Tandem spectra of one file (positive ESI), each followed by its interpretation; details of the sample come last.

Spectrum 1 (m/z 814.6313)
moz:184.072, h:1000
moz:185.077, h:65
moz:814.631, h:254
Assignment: Ion C46H89NO8P+, likely [M+H]+ of C46H88NO8P; structure open. Class: Glycerophospholipids. RT = 5.0 min CE 20.
Peaks: 184.072 = C5H15NO4P+ | 814.631 = precursor

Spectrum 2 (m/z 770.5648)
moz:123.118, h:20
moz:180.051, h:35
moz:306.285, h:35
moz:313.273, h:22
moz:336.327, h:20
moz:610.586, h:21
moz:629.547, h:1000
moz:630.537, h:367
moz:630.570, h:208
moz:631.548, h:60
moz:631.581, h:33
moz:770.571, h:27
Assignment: [M+H]+ of PE 38:3, C43H80NO8P (rule-based lipid annotation). RT = 4.7 min CE 20.
Peaks: 629.547 = C41H73O4+ | 770.571 = precursor

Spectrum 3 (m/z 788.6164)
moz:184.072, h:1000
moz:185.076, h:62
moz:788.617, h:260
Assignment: Ion C44H87NO8P+, likely [M+H]+ of C44H86NO8P; structure open. RT = 4.9 min CE 20.
Peaks: 184.072 = C5H15NO4P+ | 788.617 = precursor

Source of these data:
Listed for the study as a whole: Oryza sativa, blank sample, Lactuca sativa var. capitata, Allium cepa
Instrument: Waters Xevo G2 Q-Tof
Sample: tissue: leaf, stem; organism: Basella alba; growth med: soil (promix and vermiculite)
Dataset: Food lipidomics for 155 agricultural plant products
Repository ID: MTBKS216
